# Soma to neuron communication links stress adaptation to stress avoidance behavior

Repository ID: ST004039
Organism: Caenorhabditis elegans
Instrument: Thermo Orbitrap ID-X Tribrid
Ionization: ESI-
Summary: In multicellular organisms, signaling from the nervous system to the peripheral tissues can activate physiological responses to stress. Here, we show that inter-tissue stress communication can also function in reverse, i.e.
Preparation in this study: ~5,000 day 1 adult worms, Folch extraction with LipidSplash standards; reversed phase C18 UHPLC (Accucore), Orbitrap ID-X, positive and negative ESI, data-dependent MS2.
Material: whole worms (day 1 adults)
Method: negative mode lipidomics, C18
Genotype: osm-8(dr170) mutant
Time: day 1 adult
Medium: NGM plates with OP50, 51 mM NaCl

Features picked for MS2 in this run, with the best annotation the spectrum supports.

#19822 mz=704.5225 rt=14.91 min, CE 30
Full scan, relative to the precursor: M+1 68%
255.233;100 C16H31O2-
269.248;87 C17H33O2-
241.219;25
704.517;21 precursor
256.237;11
318.888;9
680.023;9
297.853;9
ID: [M-H]- of PE 33:0, C38H76NO8P. Estimated probability 0.94.

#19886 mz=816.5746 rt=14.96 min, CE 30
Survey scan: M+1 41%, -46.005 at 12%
295.264;100 C19H35O2-
267.233;55 C17H31O2-
283.265;35 C18H35O2-
816.583;31 precursor
743.601;21
311.296;15 C20H39O2-
281.252;10
ID: Ion formula C44H83NO10P-; adduct and structure open. Class: Glycerophospholipids. Estimated probability 0.96.

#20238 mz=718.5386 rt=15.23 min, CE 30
269.248;100 C17H33O2-
718.541;8 precursor
361.133;6
270.253;6
466.296;5
269.286;3
140.012;3
ID: Likely formula C39H78NO8P ([M-H]-, ion C39H77NO8P-). Class: Glycerophospholipids. Estimated probability 0.99.

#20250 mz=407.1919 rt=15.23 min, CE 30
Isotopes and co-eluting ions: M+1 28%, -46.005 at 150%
59.014;100 C2H3O2-
87.009;94 C3H3O3-
148.053;82 C9H8O2-•
113.060;81 C6H9O2-
121.030;72 C7H5O2-
108.100;70
77.108;69
ID: Ion formula C18H31O10-; adduct and structure open. Another ion of the same compound would help confirm this. Estimated probability 0.90.

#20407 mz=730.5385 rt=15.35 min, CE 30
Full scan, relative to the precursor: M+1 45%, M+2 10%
267.233;100 C17H31O2-
283.264;33 C18H35O2-
730.539;12 precursor
268.236;6
480.309;4 C23H47NO7P-
140.012;3
ID: [M-H]- of PE 17:1_18:0, C40H78NO8P (rule-based lipid annotation).

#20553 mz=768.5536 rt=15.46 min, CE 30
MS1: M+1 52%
277.217;100 C18H29O2-
311.295;41 C20H39O2-
768.554;8 precursor
508.340;5 C25H51NO7P-
278.221;5
452.381;3
ID: Likely formula C43H80NO8P ([M-H]-, ion C43H79NO8P-). Class: Glycerophospholipids. Estimated probability 1.00.

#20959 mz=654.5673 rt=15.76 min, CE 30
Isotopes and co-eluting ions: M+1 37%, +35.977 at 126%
594.547;100 C37H72NO4- (C2H4O2 lost)
595.548;15
352.323;9 C22H42NO2-
546.525;4 C36H68NO2- (C3H8O4 lost)
281.286;4 C19H37O-
254.251;4
368.316;4
327.291;3
ID: [M+CH3COO]- of Cer 37:1;O3, C37H73NO4. Estimated probability 0.95.

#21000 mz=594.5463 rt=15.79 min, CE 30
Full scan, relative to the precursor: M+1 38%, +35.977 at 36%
594.547;100 precursor
352.322;15 C22H42NO2-
281.285;11 C19H37O-
546.525;9 C36H68NO2- (CH4O2 lost)
327.289;8
254.250;7 C16H32NO-
368.318;6
309.280;6 C20H37O2-
576.536;5 C37H70NO3- (H2O lost)
284.259;5 C17H34NO2-
66.061;5
326.307;3 C20H40NO2-
223.208;3
225.223;3 C15H29O-
ID: [M-H]- of Cer 37:1;O3, C37H73NO4. Estimated probability 0.90.

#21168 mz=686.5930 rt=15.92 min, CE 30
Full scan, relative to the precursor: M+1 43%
626.573;100 C38H76NO5- (C2H4O2 lost)
341.306;15 C21H41O3-
627.580;11
384.347;9 C23H46NO3-
396.348;8 C24H46NO3-
295.300;4 C20H39O-
ID: Likely formula C38H77NO5 ([M+CH3COO]-, ion C40H80NO7-). Estimated probability 0.98.

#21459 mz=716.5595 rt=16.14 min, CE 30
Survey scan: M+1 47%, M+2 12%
281.249;100 C18H33O2-
267.233;31 C17H31O2-
716.559;17 precursor
268.236;13
452.315;8 C22H47NO6P-
282.252;7
269.239;4
434.305;4 C22H45NO5P-
ID: Likely formula C40H80NO7P ([M-H]-, ion C40H79NO7P-). Estimated probability 0.99.

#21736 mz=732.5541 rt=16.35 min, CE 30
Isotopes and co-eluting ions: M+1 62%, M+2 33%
269.249;100 C17H33O2-
283.264;55 C18H35O2-
241.219;29
732.562;24 precursor
311.295;14 C20H39O2-
681.463;10
527.560;9
78.077;9
558.587;9
558.473;8
ID: Likely formula C40H80NO8P ([M-H]-, ion C40H79NO8P-). Class: Glycerophospholipids. Estimated probability 0.97.

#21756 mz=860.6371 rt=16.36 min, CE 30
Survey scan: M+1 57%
283.264;100 C18H35O2-
295.264;86 C19H35O2-
786.601;35 C44H85NO8P- (C3H6O2 lost)
787.609;8
168.043;5 C4H11NO4P-
520.340;4 C26H51NO7P-
296.269;4
284.268;4
267.233;4
283.224;4
295.307;4
508.346;3
ID: Level 3: PC 18:0_19:1 | C45H88NO8P | [M+CH3COO]-. Chain lengths come from the fragments; sn-positions and double-bond positions are open.

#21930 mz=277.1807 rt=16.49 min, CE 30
277.181;100 precursor
59.014;70 C2H3O2-
172.899;23
118.868;23
ID: Ion formula C17H25O3-; adduct and structure open. Estimated probability 0.92.

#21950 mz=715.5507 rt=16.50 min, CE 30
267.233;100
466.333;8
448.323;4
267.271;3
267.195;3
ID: Unassigned.

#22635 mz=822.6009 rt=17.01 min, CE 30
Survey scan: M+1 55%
303.233;100 C20H31O2-
339.326;47 C22H43O2-
304.235;11
822.600;10 precursor
451.987;5
261.825;5
247.067;5
ID: Likely formula C47H86NO8P ([M-H]-, ion C47H85NO8P-). Class: Glycerophospholipids. Estimated probability 0.97.

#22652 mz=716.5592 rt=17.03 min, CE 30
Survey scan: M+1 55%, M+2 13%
269.249;100 C17H33O2-
716.565;10 precursor
270.252;8
267.233;7 C17H31O2-
464.314;6 C23H47NO6P-
446.306;4
ID: Likely formula C40H80NO7P ([M-H]-, ion C40H79NO7P-). Estimated probability 0.99.

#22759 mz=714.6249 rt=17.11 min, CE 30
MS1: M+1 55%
654.604;100 C40H80NO5- (C2H4O2 lost)
655.613;14
121.030;12 C7H5O2-
267.233;8 C17H31O2-
369.339;8
ID: Likely formula C40H81NO5 ([M+CH3COO]-, ion C42H84NO7-). Estimated probability 0.99.

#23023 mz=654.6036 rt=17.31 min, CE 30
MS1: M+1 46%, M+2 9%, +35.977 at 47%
654.604;100 precursor
369.337;27 C23H45O3-
412.380;19 C25H50NO3-
424.379;15 C26H50NO3-
323.332;9 C22H43O-
368.353;6 C23H46NO2-
253.217;6 C16H29O2-
241.217;5 C15H29O2-
270.242;4
394.367;3
636.589;3
413.382;3
370.344;2
618.581;2
ID: Likely formula C40H81NO5 ([M-H]-, ion C40H80NO5-). Estimated probability 0.98.

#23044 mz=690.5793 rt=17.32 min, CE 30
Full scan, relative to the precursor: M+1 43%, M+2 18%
654.605;100 C40H80NO5- (HCl lost)
655.606;22
100.933;11
681.932;8
477.332;7
298.936;7
458.950;7
ID: [M+Cl]- of Cer 40:0;O4, C40H81NO5. Another ion of the same compound would help confirm this. Estimated probability 0.90.

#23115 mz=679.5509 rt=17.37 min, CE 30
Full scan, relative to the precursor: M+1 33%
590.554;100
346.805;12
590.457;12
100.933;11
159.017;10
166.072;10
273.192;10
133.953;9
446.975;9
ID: Unassigned.

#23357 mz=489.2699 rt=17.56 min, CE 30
59.014;100 C2H3O2-
143.072;71 C7H11O3-
87.009;66 C3H3O3-
99.045;65 C5H7O2-
315.064;62
100.854;57
ID: Ion formula C24H41O10-; adduct and structure open. Estimated probability 0.90.

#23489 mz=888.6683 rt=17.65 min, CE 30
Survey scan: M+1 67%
295.264;100 C19H35O2-
311.296;79 C20H39O2-
814.636;51
267.234;44
815.657;31
339.326;20 C22H43O2-
168.044;18 C4H11NO4P-
499.095;12
213.088;12
479.935;11
516.120;11
283.261;11
ID: [M+CH3COO]- of PC 19:1_20:0, C47H92NO8P (rule-based lipid annotation).

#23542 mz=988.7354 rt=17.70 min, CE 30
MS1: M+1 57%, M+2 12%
301.218;100 C20H29O2-
988.732;48 precursor
269.250;47
257.227;16 C19H29-
704.516;11 C42H73O6P-•
872.053;11
223.156;10
599.116;10
321.384;9
192.960;9
ID: Likely formula C58H104NO9P ([M-H]-, ion C58H103NO9P-). Estimated probability 0.91.
Possible structures for C58H104NO9P [M-H]- (probability): CCC=CCC=CCC=CCC=CCC=CCCCC(=O)OC(COC(=O)CCCCCCCCCCCCCCCC)COP(=O)(O)OCCNC(=O)CCCCCCCCCCCCCCC, p=0.09; CCC=CCC=CCC=CCC=CCC=CCCCC(=O)OCC(COP(=O)(O)OCCNC(=O)CCCCCCCCCCCCCCC)OC(=O)CCCCCCCCCCCCCCCC, p=0.05; other, p=0.86

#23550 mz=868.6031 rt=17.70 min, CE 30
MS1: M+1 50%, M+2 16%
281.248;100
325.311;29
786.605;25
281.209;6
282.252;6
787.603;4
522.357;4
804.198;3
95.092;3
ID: Not annotated.

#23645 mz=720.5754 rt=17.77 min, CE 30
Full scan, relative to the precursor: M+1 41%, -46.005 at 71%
112.985;100 C2F3O2-
83.025;21
225.812;5
549.870;4
ID: Ion formula C41H77F3NO5-; adduct and structure open. Class: Sphingolipids. Another ion of the same compound would help confirm this. Estimated probability 0.98.

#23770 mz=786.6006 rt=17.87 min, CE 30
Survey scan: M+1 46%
295.264;100 C19H35O2-
267.233;95 C17H31O2-
311.296;34 C20H39O2-
339.326;30 C22H43O2-
786.603;25 precursor
281.248;7 C18H33O2-
140.011;7 C2H7NO4P-
296.269;6
268.236;5
508.341;5 C25H51NO7P-
196.038;4 C5H11NO5P-
536.373;3
ID: PE 39:1, C44H86NO8P, [M-H]-; phosphatidylethanolamine by its class-specific fragments.

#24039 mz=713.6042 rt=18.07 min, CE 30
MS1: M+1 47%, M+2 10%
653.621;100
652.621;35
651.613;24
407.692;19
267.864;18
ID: No annotation.

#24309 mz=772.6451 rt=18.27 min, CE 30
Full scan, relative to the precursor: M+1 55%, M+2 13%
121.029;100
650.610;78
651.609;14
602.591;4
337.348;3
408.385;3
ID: Not annotated.

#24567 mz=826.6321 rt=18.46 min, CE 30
279.232;100 C18H31O2-
367.357;42 C24H47O2-
383.352;21 C24H47O3-
330.757;21
173.914;20
502.988;19
414.030;18
ID: Likely formula C47H90NO8P ([M-H]-, ion C47H89NO8P-). Class: Glycerophospholipids. Estimated probability 0.94.

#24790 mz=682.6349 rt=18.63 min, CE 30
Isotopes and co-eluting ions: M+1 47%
622.614;100 C40H80NO3- (C2H4O2 lost)
378.374;21 C25H48NO-
623.619;19
590.583;9
574.592;6 C39H76NO- (C3H8O4 lost)
622.743;5
353.342;4 C23H45O2-
335.332;4 C23H43O-
394.368;3
ID: [M+CH3COO]- of Cer 40:0;O2, C40H81NO3. Estimated probability 0.96.

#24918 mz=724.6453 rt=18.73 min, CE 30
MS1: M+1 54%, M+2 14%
664.625;100 C42H82NO4- (C2H4O2 lost)
665.628;16
422.400;7 C27H52NO2-
616.604;5 C41H78NO2- (C3H8O4 lost)
351.363;4 C24H47O-
254.249;4 C16H32NO-
397.369;4
438.395;3
646.618;3
ID: Likely formula C42H83NO4 ([M+CH3COO]-, ion C44H86NO6-). Class: Sphingolipids. Estimated probability 0.99.

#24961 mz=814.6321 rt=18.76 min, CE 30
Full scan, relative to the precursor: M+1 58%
295.264;100 C19H35O2-
339.326;40 C22H43O2-
267.233;23 C17H31O2-
814.629;16 precursor
367.360;9
148.953;9
296.268;8
140.012;5 C2H7NO4P-
536.368;4
ID: PE 19:1_22:0, C46H90NO8P, [M-H]-; phosphatidylethanolamine by its class-specific fragments.

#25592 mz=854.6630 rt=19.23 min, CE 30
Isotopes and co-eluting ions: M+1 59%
279.233;100 C18H31O2-
395.389;29 C26H51O2-
854.661;16 precursor
411.387;8
280.236;7
187.220;7
260.828;6
ID: Likely formula C49H94NO8P ([M-H]-, ion C49H93NO8P-). Estimated probability 0.98.
